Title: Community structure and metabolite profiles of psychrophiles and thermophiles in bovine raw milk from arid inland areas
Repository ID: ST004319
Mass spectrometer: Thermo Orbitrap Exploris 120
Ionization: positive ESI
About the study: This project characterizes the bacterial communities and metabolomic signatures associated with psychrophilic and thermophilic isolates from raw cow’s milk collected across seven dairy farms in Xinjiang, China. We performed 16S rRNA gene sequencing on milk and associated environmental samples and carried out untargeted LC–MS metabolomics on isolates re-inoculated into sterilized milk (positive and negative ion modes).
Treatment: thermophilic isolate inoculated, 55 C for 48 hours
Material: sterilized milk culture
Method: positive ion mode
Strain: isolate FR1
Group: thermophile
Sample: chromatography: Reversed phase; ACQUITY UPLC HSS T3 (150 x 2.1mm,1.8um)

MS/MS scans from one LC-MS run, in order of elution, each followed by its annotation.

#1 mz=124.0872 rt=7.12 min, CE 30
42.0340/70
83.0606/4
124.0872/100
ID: Ion C6H10N3+, likely [M+H]+ of C6H9N3; structure open. (p = 0.92).
Peak formulas, by exact mass: 124.0872 C6H10N3+ precursor; 83.0606 C4H7N2+ (loss of C2H3N); 42.0340 C2H4N+ (loss of C4H6N2)
Possible structures for C6H9N3 [M+H]+ (probability): 2,4,6-trimethyl-1,3,5-triazine, Cc1nc(C)nc(C)n1 43%; 3,3'-Iminobispropanenitrile, N#CCCNCCC#N 10%; 2,5-dimethylpyrimidin-4-amine, Cc1ncc(C)c(N)n1 3%; not listed 44%

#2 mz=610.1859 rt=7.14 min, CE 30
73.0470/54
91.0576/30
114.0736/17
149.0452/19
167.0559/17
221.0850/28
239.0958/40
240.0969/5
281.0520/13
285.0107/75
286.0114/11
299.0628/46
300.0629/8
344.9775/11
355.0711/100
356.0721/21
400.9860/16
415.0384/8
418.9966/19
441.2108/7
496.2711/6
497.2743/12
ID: No confident match or formula.

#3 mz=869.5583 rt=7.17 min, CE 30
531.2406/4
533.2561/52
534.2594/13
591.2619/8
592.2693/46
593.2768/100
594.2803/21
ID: No annotation.

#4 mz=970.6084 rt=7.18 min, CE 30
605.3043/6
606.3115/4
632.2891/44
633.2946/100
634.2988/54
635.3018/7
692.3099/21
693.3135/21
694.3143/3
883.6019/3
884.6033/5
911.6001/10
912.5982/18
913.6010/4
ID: Not annotated.

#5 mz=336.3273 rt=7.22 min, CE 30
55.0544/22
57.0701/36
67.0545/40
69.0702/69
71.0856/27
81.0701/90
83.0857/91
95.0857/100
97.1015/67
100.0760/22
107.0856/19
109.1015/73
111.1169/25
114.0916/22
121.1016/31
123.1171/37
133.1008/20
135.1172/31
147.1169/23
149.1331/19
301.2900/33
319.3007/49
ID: Ion C22H42NO+, likely [M+H]+ of C22H41NO; structure open. (p = 0.93).
Peak formulas, by exact mass: 319.3007 C22H39O+ (loss of NH3); 301.2900 C22H37+ (loss of H2O + NH3); 149.1331 C11H17+; 147.1169 C11H15+; 135.1172 C10H15+; 133.1008 C10H13+; 123.1171 C9H15+; 121.1016 C9H13+; 114.0916 C6H12NO+; 111.1169 C8H15+; 109.1015 C8H13+; 107.0856 C8H11+; 100.0760 C5H10NO+; 97.1015 C7H13+; 95.0857 C7H11+; 83.0857 C6H11+; 81.0701 C6H9+; 71.0856 C5H11+; 69.0702 C5H9+; 67.0545 C5H7+; 57.0701 C4H9+; 55.0544 C4H7+

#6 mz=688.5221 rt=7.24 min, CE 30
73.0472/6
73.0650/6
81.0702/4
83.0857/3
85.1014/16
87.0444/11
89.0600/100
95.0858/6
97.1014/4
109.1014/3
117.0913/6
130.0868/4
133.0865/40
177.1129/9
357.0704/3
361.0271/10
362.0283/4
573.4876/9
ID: Ion C34H74NO12+, likely [M+NH4]+ of C34H70O12; structure open. (p = 0.94).
Peak formulas, by exact mass: 177.1129 C8H17O4+; 133.0865 C6H13O3+; 117.0913 C6H13O2+; 95.0858 C7H11+; 89.0600 C4H9O2+; 87.0444 C4H7O2+; 85.1014 C6H13+; 73.0650 C4H9O+
Possible structures for C34H70O12 [M+NH4]+ (probability): CCCCCCCCCCCCOCCOCCOCCOCCOCCOCCOCCOCCOCCOCCOCCO 50%; not listed 50%

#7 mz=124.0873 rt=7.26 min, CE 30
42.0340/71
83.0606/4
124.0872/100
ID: Ion C6H10N3+, likely [M+H]+ of C6H9N3; structure open. (p = 0.92).
Peak formulas, by exact mass: 124.0872 C6H10N3+ precursor; 83.0606 C4H7N2+ (loss of C2H3N); 42.0340 C2H4N+ (loss of C4H6N2)
Possible structures for C6H9N3 [M+H]+ (probability): 2,4,6-trimethyl-1,3,5-triazine, Cc1nc(C)nc(C)n1 43%; 3,3'-Iminobispropanenitrile, N#CCCNCCC#N 10%; 2,5-dimethylpyrimidin-4-amine, Cc1ncc(C)c(N)n1 3%; not listed 44%

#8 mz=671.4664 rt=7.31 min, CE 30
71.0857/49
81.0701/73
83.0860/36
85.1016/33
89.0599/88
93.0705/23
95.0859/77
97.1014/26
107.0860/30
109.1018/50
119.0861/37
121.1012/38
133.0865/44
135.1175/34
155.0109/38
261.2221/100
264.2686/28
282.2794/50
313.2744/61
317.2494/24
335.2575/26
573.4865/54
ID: Ion C37H68O8P+, likely [M+H]+ of C37H67O8P; structure open. (p = 0.98).
Peak formulas, by exact mass: 317.2494 C21H33O2+; 313.2744 C19H37O3+; 261.2221 C18H29O+; 155.0109 C3H8O5P+; 135.1175 C10H15+; 121.1012 C9H13+; 119.0861 C9H11+; 109.1018 C8H13+; 107.0860 C8H11+; 97.1014 C7H13+; 95.0859 C7H11+; 93.0705 C7H9+; 85.1016 C6H13+; 83.0860 C6H11+; 81.0701 C6H9+; 71.0857 C5H11+

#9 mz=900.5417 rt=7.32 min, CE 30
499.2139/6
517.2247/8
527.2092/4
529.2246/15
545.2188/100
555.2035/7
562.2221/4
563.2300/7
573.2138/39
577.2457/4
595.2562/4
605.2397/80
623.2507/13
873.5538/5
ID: No annotation.

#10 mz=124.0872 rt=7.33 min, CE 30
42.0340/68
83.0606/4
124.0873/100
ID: Ion C6H10N3+, likely [M+H]+ of C6H9N3; structure open. (p = 0.92).
Peak formulas, by exact mass: 124.0873 C6H10N3+ precursor; 83.0606 C4H7N2+ (loss of C2H3N); 42.0340 C2H4N+ (loss of C4H6N2)
Possible structures for C6H9N3 [M+H]+ (probability): 2,4,6-trimethyl-1,3,5-triazine, Cc1nc(C)nc(C)n1 43%; 3,3'-Iminobispropanenitrile, N#CCCNCCC#N 10%; 2,5-dimethylpyrimidin-4-amine, Cc1ncc(C)c(N)n1 3%; not listed 44%

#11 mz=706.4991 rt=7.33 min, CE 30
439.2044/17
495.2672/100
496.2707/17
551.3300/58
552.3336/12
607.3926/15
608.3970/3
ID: No confident match or formula.

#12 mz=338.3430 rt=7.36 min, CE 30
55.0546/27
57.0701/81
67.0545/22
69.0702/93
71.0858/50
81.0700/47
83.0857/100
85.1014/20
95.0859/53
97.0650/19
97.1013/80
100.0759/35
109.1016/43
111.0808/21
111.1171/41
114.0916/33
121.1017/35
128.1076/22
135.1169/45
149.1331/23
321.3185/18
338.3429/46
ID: [M+H]+ of FA 22:1 amide, C22H43NO; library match, given at the level the spectrum supports. Double-bond position and branching are not determined.
Peak formulas, by exact mass: 338.3429 C22H44NO+ precursor; 149.1331 C11H17+; 135.1169 C10H15+; 128.1076 C7H14NO+; 121.1017 C9H13+; 114.0916 C6H12NO+; 111.1171 C8H15+; 111.0808 C7H11O+; 109.1016 C8H13+; 100.0759 C5H10NO+; 97.1013 C7H13+; 97.0650 C6H9O+; 95.0859 C7H11+; 85.1014 C6H13+; 83.0857 C6H11+; 81.0700 C6H9+; 71.0858 C5H11+; 69.0702 C5H9+; 67.0545 C5H7+; 57.0701 C4H9+; 55.0546 C4H7+

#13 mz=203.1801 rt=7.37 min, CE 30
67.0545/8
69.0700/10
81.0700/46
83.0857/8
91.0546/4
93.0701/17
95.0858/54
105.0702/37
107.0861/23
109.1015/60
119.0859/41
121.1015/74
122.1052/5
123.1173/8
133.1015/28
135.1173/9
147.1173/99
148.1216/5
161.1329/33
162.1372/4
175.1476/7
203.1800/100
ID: Ion formula C15H23+; adduct and structure open. (p = 1.00).
Peak formulas, by exact mass: 203.1800 C15H23+ precursor; 161.1329 C12H17+ (loss of C3H6); 147.1173 C11H15+ (loss of C4H8); 135.1173 C10H15+ (loss of C5H8); 133.1015 C10H13+ (loss of C5H10); 123.1173 C9H15+ (loss of C6H8); 121.1015 C9H13+ (loss of C6H10); 119.0859 C9H11+ (loss of C6H12); 109.1015 C8H13+ (loss of C7H10); 107.0861 C8H11+ (loss of C7H12); 105.0702 C8H9+ (loss of C7H14); 95.0858 C7H11+; 93.0701 C7H9+; 91.0546 C7H7+; 83.0857 C6H11+; 81.0700 C6H9+; 69.0700 C5H9+; 67.0545 C5H7+

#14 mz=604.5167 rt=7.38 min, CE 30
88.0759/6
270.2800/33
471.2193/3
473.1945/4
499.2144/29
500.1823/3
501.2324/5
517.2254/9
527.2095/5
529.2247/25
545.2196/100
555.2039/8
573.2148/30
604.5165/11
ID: Unknown.

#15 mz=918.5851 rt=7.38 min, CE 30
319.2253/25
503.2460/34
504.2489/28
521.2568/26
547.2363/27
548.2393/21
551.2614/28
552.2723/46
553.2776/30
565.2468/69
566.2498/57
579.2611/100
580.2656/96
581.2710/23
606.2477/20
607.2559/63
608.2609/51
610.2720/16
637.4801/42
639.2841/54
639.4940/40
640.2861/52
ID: Not annotated.

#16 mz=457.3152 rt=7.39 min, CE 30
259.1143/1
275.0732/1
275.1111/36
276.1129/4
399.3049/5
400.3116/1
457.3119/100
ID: Unknown.

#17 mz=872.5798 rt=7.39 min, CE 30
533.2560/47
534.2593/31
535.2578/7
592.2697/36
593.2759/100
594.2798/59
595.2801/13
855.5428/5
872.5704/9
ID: Unassigned.

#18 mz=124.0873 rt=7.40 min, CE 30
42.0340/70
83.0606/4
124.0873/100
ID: Ion C6H10N3+, likely [M+H]+ of C6H9N3; structure open. (p = 0.92).
Peak formulas, by exact mass: 124.0873 C6H10N3+ precursor; 83.0606 C4H7N2+ (loss of C2H3N); 42.0340 C2H4N+ (loss of C4H6N2)
Possible structures for C6H9N3 [M+H]+ (probability): 2,4,6-trimethyl-1,3,5-triazine, Cc1nc(C)nc(C)n1 43%; 3,3'-Iminobispropanenitrile, N#CCCNCCC#N 10%; 2,5-dimethylpyrimidin-4-amine, Cc1ncc(C)c(N)n1 3%; not listed 44%

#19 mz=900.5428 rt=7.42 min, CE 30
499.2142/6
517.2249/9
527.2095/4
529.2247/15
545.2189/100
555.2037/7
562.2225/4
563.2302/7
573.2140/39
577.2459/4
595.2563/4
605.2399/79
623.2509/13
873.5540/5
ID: No confident match or formula.

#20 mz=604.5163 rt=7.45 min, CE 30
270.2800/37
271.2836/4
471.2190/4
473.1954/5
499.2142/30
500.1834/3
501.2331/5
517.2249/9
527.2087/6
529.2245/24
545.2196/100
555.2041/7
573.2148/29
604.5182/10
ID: Unassigned.

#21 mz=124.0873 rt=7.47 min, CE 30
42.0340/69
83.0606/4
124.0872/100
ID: Ion C6H10N3+, likely [M+H]+ of C6H9N3; structure open. (p = 0.92).
Peak formulas, by exact mass: 124.0872 C6H10N3+ precursor; 83.0606 C4H7N2+ (loss of C2H3N); 42.0340 C2H4N+ (loss of C4H6N2)
Possible structures for C6H9N3 [M+H]+ (probability): 2,4,6-trimethyl-1,3,5-triazine, Cc1nc(C)nc(C)n1 43%; 3,3'-Iminobispropanenitrile, N#CCCNCCC#N 10%; 2,5-dimethylpyrimidin-4-amine, Cc1ncc(C)c(N)n1 3%; not listed 44%

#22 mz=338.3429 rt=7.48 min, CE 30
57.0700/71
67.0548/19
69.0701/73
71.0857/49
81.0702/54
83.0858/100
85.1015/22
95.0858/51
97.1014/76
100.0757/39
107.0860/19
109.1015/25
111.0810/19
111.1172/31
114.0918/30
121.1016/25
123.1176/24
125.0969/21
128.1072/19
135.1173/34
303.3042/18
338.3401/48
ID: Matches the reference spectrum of FA 22:1 amide: C22H43NO, ion [M+H]+.
Peak formulas, by exact mass: 338.3401 C22H44NO+ precursor; 135.1173 C10H15+; 128.1072 C7H14NO+; 125.0969 C8H13O+; 123.1176 C9H15+; 121.1016 C9H13+; 114.0918 C6H12NO+; 111.1172 C8H15+; 111.0810 C7H11O+; 109.1015 C8H13+; 107.0860 C8H11+; 100.0757 C5H10NO+; 97.1014 C7H13+; 95.0858 C7H11+; 85.1015 C6H13+; 83.0858 C6H11+; 81.0702 C6H9+; 71.0857 C5H11+; 69.0701 C5H9+; 67.0548 C5H7+; 57.0700 C4H9+
